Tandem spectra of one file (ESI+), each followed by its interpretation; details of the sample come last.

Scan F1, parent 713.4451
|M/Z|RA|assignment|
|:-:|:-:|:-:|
|89.061|1|C4H9O2+|
|133.086|1||
|711.430|1||
|713.444|100|C36H66NaO12+ precursor|
Interpretation: Likely formula C36H66O12 ([M+Na]+, ion C36H66NaO12+). Another ion of the same compound would help confirm this. Estimated probability 0.91. Retention time: 6.8 min.

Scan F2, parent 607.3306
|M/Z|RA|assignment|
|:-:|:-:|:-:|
|132.103|13|C6H14NO2+|
|173.129|100|C8H17N2O2+|
|175.072|11|C6H11N2O4+|
|189.087|23||
|201.125|66|C9H17N2O3+|
|215.141|30|C10H19N2O3+|
|233.150|28||
|258.111|26|C10H16N3O5+|
|270.146|14|C12H20N3O4+|
|284.162|15|C13H22N3O4+|
|288.158|30|C12H22N3O5+|
|357.177|13||
|371.198|10|C16H27N4O6+|
|458.226|15||
|571.306|11||
|589.252|19||
|605.214|11||
|607.328|9|C25H47N6O11+ precursor|
Interpretation: Likely formula C25H46N6O11 ([M+H]+, ion C25H47N6O11+). Class: Carboxylic acids and derivatives. Estimated probability 0.98. Retention time: 3.0 min.

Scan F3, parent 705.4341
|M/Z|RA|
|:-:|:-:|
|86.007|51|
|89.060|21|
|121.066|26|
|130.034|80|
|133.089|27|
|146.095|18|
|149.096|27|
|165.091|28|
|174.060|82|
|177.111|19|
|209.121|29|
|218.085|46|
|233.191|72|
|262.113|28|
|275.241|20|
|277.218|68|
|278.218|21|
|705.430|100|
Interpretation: Unassigned. Retention time: 7.3 min.

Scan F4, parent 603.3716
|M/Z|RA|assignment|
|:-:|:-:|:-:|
|86.098|33|C5H12N+|
|129.103|20|C6H13N2O+|
|133.085|19||
|143.119|77|C7H15N2O+|
|171.078|28|C7H11N2O3+|
|171.114|100|C8H15N2O2+|
|173.129|34|C8H17N2O2+|
|189.088|23|C7H13N2O4+|
|201.125|33|C9H17N2O3+|
|245.187|15|C12H25N2O3+|
|254.151|30|C12H20N3O3+|
|272.162|19|C12H22N3O4+|
|284.162|40|C13H22N3O4+|
|302.172|16|C13H24N3O5+|
|323.172|49||
|341.183|77||
|359.193|18||
|454.263|24||
Interpretation: Likely formula C27H50N6O9 ([M+H]+, ion C27H51N6O9+). Class: Carboxylic acids and derivatives. Estimated probability 0.95. Retention time: 3.5 min.

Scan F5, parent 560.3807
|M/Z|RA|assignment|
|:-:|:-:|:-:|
|89.062|17||
|117.058|15||
|121.066|52|C8H9O+|
|133.086|34||
|147.083|25||
|165.091|36||
|191.109|17|C12H15O2+|
|209.115|16||
|233.193|100|C16H25O+|
|277.215|59||
|297.180|21||
|403.232|28|C20H35O8+|
|560.379|41|C29H54NO9+ precursor|
Interpretation: The ion is C29H54NO9+. Estimated probability 0.92. Retention time: 7.1 min.

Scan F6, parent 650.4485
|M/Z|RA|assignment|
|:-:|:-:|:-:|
|89.062|61|C4H9O2+|
|124.080|18||
|133.087|100||
|147.083|24|C10H11O+|
|149.095|14||
|165.090|22||
|177.115|50||
|207.006|18||
|209.118|22|C12H17O3+|
|219.176|95|C15H23O+|
|245.195|16||
|263.201|72|C17H27O2+|
|264.207|19||
|307.225|21||
|317.067|29||
|535.307|16||
|633.420|31|C33H61O11+ (loss of NH3)|
|650.448|46|C33H64NO11+ precursor|
Interpretation: The ion is C33H64NO11+. Estimated probability 0.97. Retention time: 6.5 min.

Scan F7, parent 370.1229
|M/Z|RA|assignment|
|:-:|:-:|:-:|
|84.082|5|C5H10N+|
|120.083|12|C8H10N+|
|178.068|5|C13H8N+|
|198.039|4|C12H8NS+|
|221.108|100|C15H13N2+|
|222.112|21||
|247.124|9|C17H15N2+|
|322.155|35|C19H20N3O2+ (loss of OS)|
|370.125|11|C19H20N3O3S+ precursor|
Interpretation: Likely formula C19H19N3O3S ([M+H]+, ion C19H20N3O3S+). Estimated probability 0.96. Retention time: 3.5 min.
Candidates for C19H19N3O3S [M+H]+, with the chance of each: O=C(O)CN1CCN(C2=Nc3ccccc3S(=O)c3ccccc32)CC1 (in silico): 0.22; other: 0.78

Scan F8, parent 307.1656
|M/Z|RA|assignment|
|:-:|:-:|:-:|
|124.075|4||
|136.076|66|C8H10NO+|
|138.092|49|C8H12NO+|
|152.071|6|C8H10NO2+|
|164.073|100|C9H10NO2+|
|165.076|8||
|182.081|8|C9H12NO3+|
Interpretation: The ion is C16H23N2O4+. Estimated probability 0.99. Retention time: 3.3 min.

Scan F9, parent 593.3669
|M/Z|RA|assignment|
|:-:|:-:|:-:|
|101.059|3|C5H9O2+|
|199.097|2||
|285.145|1||
|593.367|100|C31H54NaO9+ precursor|
Interpretation: Likely formula C31H54O9 ([M+Na]+, ion C31H54NaO9+). Another ion of the same compound would help confirm this. Estimated probability 0.91. Retention time: 7.5 min.

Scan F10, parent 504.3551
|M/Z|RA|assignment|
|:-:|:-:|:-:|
|89.062|56||
|121.066|100|C8H9O+|
|133.088|83||
|147.082|32|C10H11O+|
|165.092|96|C10H13O2+|
|177.111|26||
|205.160|70|C14H21O+|
|209.117|41|C12H17O3+|
|233.191|55|C16H25O+|
|249.183|67||
|250.187|17||
|253.150|21||
|311.126|48||
|315.179|49||
|427.243|22||
|439.243|22||
|488.332|18||
|501.187|22||
Interpretation: The ion is C26H50NO8+. Estimated probability 0.94. Retention time: 6.1 min.

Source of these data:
Organism or sample type: Homo sapiens
Acquired on: maXis
Preparation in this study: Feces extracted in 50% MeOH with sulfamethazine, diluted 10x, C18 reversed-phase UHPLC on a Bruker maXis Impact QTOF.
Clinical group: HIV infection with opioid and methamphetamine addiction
Material: feces
Treatment: with buffer
Method: C18 RP-UHPLC, Bruker maXis Impact
Extract: 50% methanol
Dataset: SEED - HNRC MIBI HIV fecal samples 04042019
Keywords: CMI, SEED, HIV, fecal, Human
Accession: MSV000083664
